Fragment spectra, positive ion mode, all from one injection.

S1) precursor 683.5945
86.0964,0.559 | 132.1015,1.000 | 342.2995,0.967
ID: Composition C40H79N2O6+; not identified further. Estimated probability 1.00. RT = 918 s.
Peaks:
m/z 86.0964 C5H12N+
m/z 132.1015 C6H14NO2+
m/z 342.2995 C20H40NO3+

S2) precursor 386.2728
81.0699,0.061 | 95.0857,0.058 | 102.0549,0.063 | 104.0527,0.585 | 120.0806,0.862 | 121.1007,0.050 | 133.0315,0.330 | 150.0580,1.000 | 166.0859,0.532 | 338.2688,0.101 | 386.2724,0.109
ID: Composition C21H40NO3S+; not identified further. Estimated probability 1.00. RT = 897 s.
Peaks:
m/z 81.0699 C6H9+
m/z 95.0857 C7H11+
m/z 102.0549 C4H8NO2+
m/z 104.0527 C4H10NS+
m/z 120.0806 C8H10N+
m/z 121.1007 C9H13+
m/z 133.0315 C5H9O2S+
m/z 150.0580 C5H12NO2S+
m/z 166.0859 C9H12NO2+
m/z 338.2688 C20H36NO3+ (CH4S lost)
m/z 386.2724 precursor

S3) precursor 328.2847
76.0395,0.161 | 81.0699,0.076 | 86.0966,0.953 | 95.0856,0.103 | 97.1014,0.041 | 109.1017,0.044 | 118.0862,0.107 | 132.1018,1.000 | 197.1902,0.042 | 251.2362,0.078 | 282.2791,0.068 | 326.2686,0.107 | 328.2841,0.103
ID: Level 3: C19H37NO3 | [M+H]+ | CCCCCCCCCCCCC(=O)NC(CC(C)C)C(=O)O or isomer Branching and double-bond position are not determined by this spectrum. RT = 868 s.
Peaks:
m/z 81.0699 C6H9+
m/z 86.0966 C5H12N+
m/z 95.0856 C7H11+
m/z 97.1014 C7H13+
m/z 109.1017 C8H13+
m/z 132.1018 C6H14NO2+
m/z 197.1902 C13H25O+
m/z 328.2841 precursor

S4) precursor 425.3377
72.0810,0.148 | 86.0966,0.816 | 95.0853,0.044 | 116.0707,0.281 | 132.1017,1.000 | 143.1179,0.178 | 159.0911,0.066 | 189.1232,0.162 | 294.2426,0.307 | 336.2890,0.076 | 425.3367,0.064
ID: Likely formula C24H44N2O4 ([M+H]+, ion C24H45N2O4+). Estimated probability 0.95. RT = 872 s.
Peaks:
m/z 72.0810 C4H10N+
m/z 86.0966 C5H12N+
m/z 95.0853 C7H11+
m/z 116.0707 C5H10NO2+
m/z 132.1017 C6H14NO2+
m/z 143.1179 C7H15N2O+
m/z 159.0911 C10H11N2+
m/z 189.1232 C8H17N2O3+
m/z 294.2426 C18H32NO2+
m/z 336.2890 C21H38NO2+ (C3H7NO2 lost)
m/z 425.3367 precursor

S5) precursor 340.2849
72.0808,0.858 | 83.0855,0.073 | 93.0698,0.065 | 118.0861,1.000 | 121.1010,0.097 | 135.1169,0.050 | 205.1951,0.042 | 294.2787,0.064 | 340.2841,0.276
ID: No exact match. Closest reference: 3-hydroxylauroyl valine, CCCCCCCCCC(O)CC(=O)NC(C(=O)O)C(C)C ([M+H-H2O]+ 298.2377), shifted by +42.0470 (+C3H6). Ion formula C20H38NO3+. Likely change: C3H6 more (longer chain). RT = 869 s.
Peaks:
m/z 72.0808 C4H10N+
m/z 83.0855 C6H11+
m/z 93.0698 C7H9+
m/z 118.0861 C5H12NO2+
m/z 121.1010 C9H13+
m/z 135.1169 C10H15+
m/z 205.1951 C15H25+
m/z 294.2787 C19H36NO+ (CH2O2 lost)
m/z 340.2841 precursor

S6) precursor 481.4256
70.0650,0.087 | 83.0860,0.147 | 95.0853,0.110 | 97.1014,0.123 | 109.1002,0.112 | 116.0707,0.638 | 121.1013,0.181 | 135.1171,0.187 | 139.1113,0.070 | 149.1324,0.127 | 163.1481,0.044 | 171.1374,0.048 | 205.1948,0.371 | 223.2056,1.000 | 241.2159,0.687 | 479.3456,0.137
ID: Composition C30H57O4+; not identified further. Estimated probability 0.94. RT = 892 s.
Peaks:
m/z 83.0860 C6H11+
m/z 95.0853 C7H11+
m/z 97.1014 C7H13+
m/z 109.1002 C8H13+
m/z 121.1013 C9H13+
m/z 135.1171 C10H15+
m/z 139.1113 C9H15O+
m/z 149.1324 C11H17+
m/z 163.1481 C12H19+
m/z 171.1374 C10H19O2+
m/z 205.1948 C15H25+
m/z 223.2056 C15H27O+
m/z 241.2159 C15H29O2+

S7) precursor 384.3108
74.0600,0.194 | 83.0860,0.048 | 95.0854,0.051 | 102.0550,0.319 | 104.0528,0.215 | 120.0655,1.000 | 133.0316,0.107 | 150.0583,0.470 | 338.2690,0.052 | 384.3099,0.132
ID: Composition C22H42NO4+; not identified further. Estimated probability 1.00. RT = 892 s.
Peaks:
m/z 74.0600 C3H8NO+
m/z 83.0860 C6H11+
m/z 95.0854 C7H11+
m/z 102.0550 C4H8NO2+
m/z 120.0655 C4H10NO3+
m/z 338.2690 C20H36NO3+ (C2H6O lost)
m/z 384.3099 precursor

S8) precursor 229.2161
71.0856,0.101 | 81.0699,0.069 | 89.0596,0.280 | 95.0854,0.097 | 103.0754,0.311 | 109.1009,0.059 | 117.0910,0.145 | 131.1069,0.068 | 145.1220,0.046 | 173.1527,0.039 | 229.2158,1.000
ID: Likely formula C14H28O2 ([M+H]+, ion C14H29O2+). Class: Fatty Acyls. Estimated probability 0.95. RT = 914 s.
Chance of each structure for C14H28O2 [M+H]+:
Ethyl dodecanoate, CCCCCCCCCCCC(=O)OCC: 0.08
Myristic acid, CCCCCCCCCCCCCC(=O)O: 0.07
none of these: 0.85
Peaks:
m/z 71.0856 C5H11+
m/z 81.0699 C6H9+
m/z 95.0854 C7H11+
m/z 103.0754 C5H11O2+
m/z 109.1009 C8H13+
m/z 117.0910 C6H13O2+
m/z 131.1069 C7H15O2+ (C7H14 lost)
m/z 145.1220 C8H17O2+ (C6H12 lost)
m/z 173.1527 C10H21O2+ (C4H8 lost)
m/z 229.2158 precursor

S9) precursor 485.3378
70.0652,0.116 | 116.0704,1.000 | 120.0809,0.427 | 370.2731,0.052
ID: Composition C29H45N2O4+; not identified further. Class: Carboxylic acids and derivatives. Estimated probability 0.99. RT = 892 s.
Peaks:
m/z 70.0652 C4H8N+
m/z 116.0704 C5H10NO2+
m/z 120.0809 C8H10N+
m/z 370.2731 C24H36NO2+

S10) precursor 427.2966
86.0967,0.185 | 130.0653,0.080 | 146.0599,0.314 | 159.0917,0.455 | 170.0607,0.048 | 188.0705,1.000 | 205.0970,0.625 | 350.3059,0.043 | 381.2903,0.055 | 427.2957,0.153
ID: Likely formula C26H38N2O3 ([M+H]+, ion C26H39N2O3+). Class: Carboxylic acids and derivatives. Estimated probability 1.00. RT = 880 s.
Peaks:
m/z 86.0967 C5H12N+
m/z 130.0653 C9H8N+
m/z 146.0599 C9H8NO+
m/z 159.0917 C10H11N2+
m/z 170.0607 C11H8NO+
m/z 188.0705 C11H10NO2+
m/z 205.0970 C11H13N2O2+
m/z 381.2903 C25H37N2O+ (CH2O2 lost)
m/z 427.2957 precursor

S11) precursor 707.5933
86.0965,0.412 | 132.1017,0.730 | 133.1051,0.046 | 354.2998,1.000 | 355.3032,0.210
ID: Composition C42H79N2O6+; not identified further. Class: Carboxylic acids and derivatives. Estimated probability 0.99. RT = 897 s.
Peaks:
m/z 86.0965 C5H12N+
m/z 132.1017 C6H14NO2+
m/z 354.2998 C21H40NO3+

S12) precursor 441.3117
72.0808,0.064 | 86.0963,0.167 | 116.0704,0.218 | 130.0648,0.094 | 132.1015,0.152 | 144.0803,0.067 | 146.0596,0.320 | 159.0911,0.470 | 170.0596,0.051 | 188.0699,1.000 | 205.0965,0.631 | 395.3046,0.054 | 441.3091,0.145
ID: Likely formula C27H40N2O3 ([M+H]+, ion C27H41N2O3+). Class: Carboxylic acids and derivatives. Estimated probability 0.92. RT = 915 s.
Peaks:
m/z 72.0808 C4H10N+
m/z 86.0963 C5H12N+
m/z 116.0704 C5H10NO2+
m/z 130.0648 C9H8N+
m/z 132.1015 C6H14NO2+
m/z 144.0803 C10H10N+
m/z 146.0596 C9H8NO+
m/z 159.0911 C10H11N2+
m/z 170.0596 C11H8NO+
m/z 188.0699 C11H10NO2+
m/z 205.0965 C11H13N2O2+
m/z 395.3046 C26H39N2O+ (CH2O2 lost)
m/z 441.3091 precursor

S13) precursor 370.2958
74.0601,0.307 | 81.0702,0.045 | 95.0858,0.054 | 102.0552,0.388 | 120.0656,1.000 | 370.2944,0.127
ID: Lipid FA 17:1 amide of threonine (C21H39NO4, [M+H]+), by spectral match. Class: N-acyl amide. RT = 847 s.
Peaks:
m/z 74.0601 C3H8NO+
m/z 81.0702 C6H9+
m/z 95.0858 C7H11+
m/z 102.0552 C4H8NO2+
m/z 120.0656 C4H10NO3+
m/z 370.2944 precursor

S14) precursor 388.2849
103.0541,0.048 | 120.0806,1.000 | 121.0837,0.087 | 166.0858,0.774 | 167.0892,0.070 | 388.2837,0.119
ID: Composition C24H38NO3+; not identified further. Class: Carboxylic acids and derivatives. Estimated probability 1.00. RT = 904 s.
Peaks:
m/z 103.0541 C8H7+
m/z 120.0806 C8H10N+
m/z 166.0858 C9H12NO2+
m/z 388.2837 precursor

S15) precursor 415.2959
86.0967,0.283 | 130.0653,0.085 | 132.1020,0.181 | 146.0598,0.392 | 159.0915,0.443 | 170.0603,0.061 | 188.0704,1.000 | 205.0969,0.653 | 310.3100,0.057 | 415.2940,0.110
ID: Tentative: Trp-C14:0 (C25H38N2O3, [M+H]+), CCCCCCCCCCCCCC(=O)NC(Cc1c[nH]c2ccccc12)C(=O)O, or a close isomer. Chain isomers are possible. RT = 895 s.
Peaks:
m/z 130.0653 C9H8N+
m/z 146.0598 C9H8NO+
m/z 159.0915 C10H11N2+
m/z 170.0603 C11H8NO+
m/z 188.0704 C11H10NO2+
m/z 205.0969 C11H13N2O2+
m/z 415.2940 precursor

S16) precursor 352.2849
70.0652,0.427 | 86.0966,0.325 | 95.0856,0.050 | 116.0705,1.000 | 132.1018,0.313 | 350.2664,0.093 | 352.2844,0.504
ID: Likely formula C21H37NO3 ([M+H]+, ion C21H38NO3+). Estimated probability 0.93. RT = 890 s.
Peaks:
m/z 70.0652 C4H8N+
m/z 86.0966 C5H12N+
m/z 95.0856 C7H11+
m/z 116.0705 C5H10NO2+
m/z 132.1018 C6H14NO2+
m/z 352.2844 precursor

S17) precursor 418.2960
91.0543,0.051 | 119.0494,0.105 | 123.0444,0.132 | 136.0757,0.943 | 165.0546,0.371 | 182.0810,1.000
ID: Likely formula C25H39NO4 ([M+H]+, ion C25H40NO4+). Class: Carboxylic acids and derivatives. Estimated probability 0.98. RT = 839 s.
Peaks:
m/z 91.0543 C7H7+
m/z 119.0494 C8H7O+
m/z 123.0444 C7H7O2+
m/z 136.0757 C8H10NO+
m/z 165.0546 C9H9O3+
m/z 182.0810 C9H12NO3+

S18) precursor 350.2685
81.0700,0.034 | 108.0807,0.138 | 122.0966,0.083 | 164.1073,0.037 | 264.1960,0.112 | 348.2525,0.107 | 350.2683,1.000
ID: Composition C21H36NO3+; not identified further. Estimated probability 0.96. RT = 867 s.
Peaks:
m/z 81.0700 C6H9+
m/z 108.0807 C7H10N+
m/z 122.0966 C8H12N+
m/z 164.1073 C10H14NO+
m/z 264.1960 C16H26NO2+ (C5H10O lost)
m/z 350.2683 precursor

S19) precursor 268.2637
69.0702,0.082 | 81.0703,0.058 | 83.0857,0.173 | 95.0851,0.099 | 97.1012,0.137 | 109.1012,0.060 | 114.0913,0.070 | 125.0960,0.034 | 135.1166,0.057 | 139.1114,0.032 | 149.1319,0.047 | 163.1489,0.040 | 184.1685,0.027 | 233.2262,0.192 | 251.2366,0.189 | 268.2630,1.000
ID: [M+H]+ of FA 17:1 amide, C17H33NO. Estimated probability 0.92. RT = 900 s.
Peaks:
m/z 69.0702 C5H9+
m/z 81.0703 C6H9+
m/z 83.0857 C6H11+
m/z 95.0851 C7H11+
m/z 97.1012 C7H13+
m/z 109.1012 C8H13+
m/z 114.0913 C6H12NO+
m/z 125.0960 C8H13O+
m/z 135.1166 C10H15+
m/z 139.1114 C9H15O+
m/z 184.1685 C11H22NO+ (C6H12 lost)
m/z 233.2262 C17H29+ (H2O + NH3 lost)
m/z 251.2366 C17H31O+ (NH3 lost)
m/z 268.2630 precursor

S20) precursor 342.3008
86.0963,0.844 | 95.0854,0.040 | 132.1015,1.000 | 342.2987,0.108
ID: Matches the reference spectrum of Leu-C14:0. Formula C20H39NO3, ion [M+H]+, structure C(CCC)CCCCCCCCCC(=O)NC(CC(C)C)C(=O)O. The spectrum does not place double bonds or branches. RT = 904 s.
Peaks:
m/z 86.0963 C5H12N+
m/z 95.0854 C7H11+
m/z 132.1015 C6H14NO2+
m/z 342.2987 precursor

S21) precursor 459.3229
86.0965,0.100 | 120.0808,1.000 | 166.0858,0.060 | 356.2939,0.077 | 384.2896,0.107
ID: Likely formula C27H42N2O4 ([M+H]+, ion C27H43N2O4+). Class: Carboxylic acids and derivatives. Estimated probability 0.92. RT = 888 s.
Chance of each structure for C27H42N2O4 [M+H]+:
C=CCCCCCCCCC(=O)NC(CC(C)C)C(=O)NC(Cc1ccccc1)C(=O)OC: 0.06
CCCCCCC=CCCCCCCCC(=O)NCC(=O)NC(Cc1ccccc1)C(=O)O (in silico): 0.05
CCCCCCC=CCCCCCCCC(=O)NC(Cc1ccccc1)C(=O)NCC(=O)O (in silico): 0.05
none of these: 0.84
Peaks:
m/z 86.0965 C5H12N+
m/z 120.0808 C8H10N+
m/z 166.0858 C9H12NO2+
m/z 356.2939 C24H38NO+
m/z 384.2896 C25H38NO2+ (C2H5NO2 lost)

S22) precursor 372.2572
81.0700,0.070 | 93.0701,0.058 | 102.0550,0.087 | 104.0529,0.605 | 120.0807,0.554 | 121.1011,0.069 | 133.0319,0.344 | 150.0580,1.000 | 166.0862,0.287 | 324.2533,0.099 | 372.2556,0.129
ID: Likely formula C20H37NO3S ([M+H]+, ion C20H38NO3S+). Class: Carboxylic acids and derivatives. Estimated probability 0.98. RT = 857 s.
Peaks:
m/z 81.0700 C6H9+
m/z 93.0701 C7H9+
m/z 102.0550 C4H8NO2+
m/z 104.0529 C4H10NS+
m/z 120.0807 C8H10N+
m/z 121.1011 C9H13+
m/z 133.0319 C5H9O2S+
m/z 150.0580 C5H12NO2S+
m/z 166.0862 C9H12NO2+
m/z 324.2533 C19H34NO3+ (CH4S lost)
m/z 372.2556 precursor

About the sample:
Sample origin: Pseudoalteromonas
MS platform: impact II
Study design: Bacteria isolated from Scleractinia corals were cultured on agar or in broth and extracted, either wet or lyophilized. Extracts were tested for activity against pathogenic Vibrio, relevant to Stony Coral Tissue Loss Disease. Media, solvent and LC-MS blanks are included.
Extract: Lyophilized
Strain: Cnat-2-18
Medium: agar
Title: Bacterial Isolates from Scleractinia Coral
